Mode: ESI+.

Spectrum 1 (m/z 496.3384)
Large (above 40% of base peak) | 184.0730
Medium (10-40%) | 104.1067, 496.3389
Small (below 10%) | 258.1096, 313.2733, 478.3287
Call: lysophosphatidylcholine; LPC 16:0; C24H50NO7P; [M+H]+. Observed at 1259 s.
Peaks:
104.1067 = C5H14NO+
184.0730 = C5H15NO4P+
478.3287 = C24H49NO6P+ (loss of H2O)
496.3389 = C24H51NO7P+ precursor

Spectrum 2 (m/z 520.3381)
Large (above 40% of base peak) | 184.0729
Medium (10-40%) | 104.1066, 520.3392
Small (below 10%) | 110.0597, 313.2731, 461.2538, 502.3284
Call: [M+H]+ of LPC 18:2, C26H50NO7P (rule-based lipid annotation). Observed at 1127 s.
Peaks:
104.1066 = C5H14NO+
184.0729 = C5H15NO4P+
313.2731 = C19H37O3+
502.3284 = C26H49NO6P+ (loss of H2O)
520.3392 = C26H51NO7P+ precursor

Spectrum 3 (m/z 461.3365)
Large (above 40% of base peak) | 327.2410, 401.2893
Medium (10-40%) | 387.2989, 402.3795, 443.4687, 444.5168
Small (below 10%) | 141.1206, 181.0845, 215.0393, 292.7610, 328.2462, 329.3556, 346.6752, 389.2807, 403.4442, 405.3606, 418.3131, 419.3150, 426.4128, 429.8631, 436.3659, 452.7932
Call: No confident match or formula. Observed at 1272 s.

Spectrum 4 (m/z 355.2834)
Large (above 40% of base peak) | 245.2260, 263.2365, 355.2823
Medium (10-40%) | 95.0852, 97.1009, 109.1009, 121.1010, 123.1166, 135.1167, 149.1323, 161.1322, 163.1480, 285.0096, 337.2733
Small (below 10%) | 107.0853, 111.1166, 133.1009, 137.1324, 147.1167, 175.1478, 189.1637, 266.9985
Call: MG 18:2, C21H38O4, [M+H]+ (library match). Compound class: monoacylglycerol. Observed at 1292 s.
Peaks:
95.0852 = C7H11+
97.1009 = C7H13+
107.0853 = C8H11+
109.1009 = C8H13+
111.1166 = C8H15+
121.1010 = C9H13+
123.1166 = C9H15+
133.1009 = C10H13+
135.1167 = C10H15+
137.1324 = C10H17+
147.1167 = C11H15+
149.1323 = C11H17+
161.1322 = C12H17+ (loss of C9H22O4)
163.1480 = C12H19+ (loss of C9H20O4)
175.1478 = C13H19+ (loss of C8H20O4)
189.1637 = C14H21+ (loss of C7H18O4)
245.2260 = C18H29+ (loss of C3H10O4)
263.2365 = C18H31O+ (loss of C3H8O3)
337.2733 = C21H37O3+ (loss of H2O)
355.2823 = C21H39O4+ precursor

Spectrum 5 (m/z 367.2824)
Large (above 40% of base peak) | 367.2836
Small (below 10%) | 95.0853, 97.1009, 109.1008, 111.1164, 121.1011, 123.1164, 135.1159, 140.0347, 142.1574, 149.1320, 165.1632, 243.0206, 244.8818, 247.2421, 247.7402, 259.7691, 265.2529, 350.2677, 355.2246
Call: The ion is C22H39O4+. Estimated probability 0.99. Observed at 1227 s.
Peaks:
95.0853 = C7H11+
97.1009 = C7H13+
109.1008 = C8H13+
111.1164 = C8H15+
121.1011 = C9H13+
123.1164 = C9H15+
135.1159 = C10H15+
149.1320 = C11H17+
165.1632 = C12H21+
247.2421 = C18H31+ (loss of C4H8O4)
265.2529 = C18H33O+ (loss of C4H6O3)
367.2836 = C22H39O4+ precursor

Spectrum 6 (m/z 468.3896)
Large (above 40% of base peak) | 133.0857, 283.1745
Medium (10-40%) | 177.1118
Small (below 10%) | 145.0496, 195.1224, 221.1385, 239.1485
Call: Likely formula C24H50O7 ([M+NH4]+, ion C24H54NO7+). Estimated probability 0.96. Observed at 1082 s.
Peaks:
195.1224 = C8H19O5+
239.1485 = C10H23O6+
283.1745 = C12H27O7+ (loss of C12H27N)
Structure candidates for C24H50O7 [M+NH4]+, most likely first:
Hexaethylene glycol monododecyl ether, CCCCCCCCCCCCOCCOCCOCCOCCOCCOCCO 30%
CCCCCCCCCCC(C)OCCOCCOCCOCCOCCOCCO (in silico) 7%
CC(C)CC(C)CC(CC(C)C)OCCOCCOCCOCCOCCOCCO 7%
none of these 56%

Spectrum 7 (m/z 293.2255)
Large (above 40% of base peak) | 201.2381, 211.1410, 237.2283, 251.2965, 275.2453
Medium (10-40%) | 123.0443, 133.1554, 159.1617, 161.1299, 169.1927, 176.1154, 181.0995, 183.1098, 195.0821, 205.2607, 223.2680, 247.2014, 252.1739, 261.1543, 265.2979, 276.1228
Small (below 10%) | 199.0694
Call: Unknown. Observed at 1263 s.

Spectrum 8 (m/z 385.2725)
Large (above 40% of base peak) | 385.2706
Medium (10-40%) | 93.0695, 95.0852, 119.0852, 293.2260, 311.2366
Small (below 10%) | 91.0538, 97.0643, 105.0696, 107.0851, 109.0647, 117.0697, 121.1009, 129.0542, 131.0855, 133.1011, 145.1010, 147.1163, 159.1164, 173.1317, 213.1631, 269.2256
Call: The ion is C25H37O3+. Estimated probability 1.00. Observed at 1245 s.
Peaks:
91.0538 = C7H7+
93.0695 = C7H9+
95.0852 = C7H11+
97.0643 = C6H9O+
105.0696 = C8H9+
107.0851 = C8H11+
109.0647 = C7H9O+
117.0697 = C9H9+
119.0852 = C9H11+
121.1009 = C9H13+
129.0542 = C6H9O3+
131.0855 = C10H11+
133.1011 = C10H13+
145.1010 = C11H13+
147.1163 = C11H15+
159.1164 = C12H15+
173.1317 = C13H17+
213.1631 = C16H21+ (loss of C9H16O3)
269.2256 = C20H29+ (loss of C5H8O3)
293.2260 = C22H29+ (loss of C3H8O3)
311.2366 = C22H31O+ (loss of C3H6O2)
385.2706 = C25H37O3+ precursor

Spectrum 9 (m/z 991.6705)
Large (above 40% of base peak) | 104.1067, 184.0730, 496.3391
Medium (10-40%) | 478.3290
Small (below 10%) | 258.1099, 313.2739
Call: The ion is C48H101N2O14P2+. Class: Glycerophospholipids. Estimated probability 0.99. Observed at 1158 s.
Peaks:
104.1067 = C5H14NO+
184.0730 = C5H15NO4P+

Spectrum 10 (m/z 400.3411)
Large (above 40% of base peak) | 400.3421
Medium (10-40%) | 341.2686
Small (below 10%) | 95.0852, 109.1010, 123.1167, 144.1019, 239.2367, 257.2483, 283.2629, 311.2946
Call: The ion is C23H46NO4+. Estimated probability 1.00. Observed at 1287 s.
Peaks:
95.0852 = C7H11+
109.1010 = C8H13+
144.1019 = C7H14NO2+
239.2367 = C16H31O+ (loss of C7H15NO3)
257.2483 = C16H33O2+ (loss of C7H13NO2)
283.2629 = C18H35O2+ (loss of C5H11NO2)
311.2946 = C20H39O2+ (loss of C3H7NO2)
341.2686 = C20H37O4+ (loss of C3H9N)
400.3421 = C23H46NO4+ precursor

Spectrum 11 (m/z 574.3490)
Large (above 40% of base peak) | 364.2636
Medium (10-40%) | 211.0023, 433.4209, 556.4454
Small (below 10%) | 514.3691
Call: Not annotated. Observed at 1280 s.

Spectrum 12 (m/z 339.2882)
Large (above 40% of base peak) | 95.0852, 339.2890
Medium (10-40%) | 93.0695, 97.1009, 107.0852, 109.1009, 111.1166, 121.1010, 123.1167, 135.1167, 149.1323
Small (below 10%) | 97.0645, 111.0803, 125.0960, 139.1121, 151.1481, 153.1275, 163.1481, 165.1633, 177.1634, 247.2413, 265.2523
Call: The ion is C21H39O3+. Estimated probability 1.00. Observed at 1177 s.
Peaks:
93.0695 = C7H9+
95.0852 = C7H11+
97.0645 = C6H9O+
97.1009 = C7H13+
107.0852 = C8H11+
109.1009 = C8H13+
111.0803 = C7H11O+
111.1166 = C8H15+
121.1010 = C9H13+
123.1167 = C9H15+
125.0960 = C8H13O+
135.1167 = C10H15+
139.1121 = C9H15O+
149.1323 = C11H17+ (loss of C10H22O3)
151.1481 = C11H19+ (loss of C10H20O3)
153.1275 = C10H17O+ (loss of C11H22O2)
163.1481 = C12H19+ (loss of C9H20O3)
165.1633 = C12H21+ (loss of C9H18O3)
177.1634 = C13H21+ (loss of C8H18O3)
247.2413 = C18H31+ (loss of C3H8O3)
265.2523 = C18H33O+ (loss of C3H6O2)
339.2890 = C21H39O3+ precursor

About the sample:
Source: Papio anubis
MS platform: LTQ Orbitrap Velos (Thermo Scientific)
Material: fetal cardiac tissue
Project: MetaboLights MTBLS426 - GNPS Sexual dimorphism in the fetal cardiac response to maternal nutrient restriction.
Keywords: Papio anubis
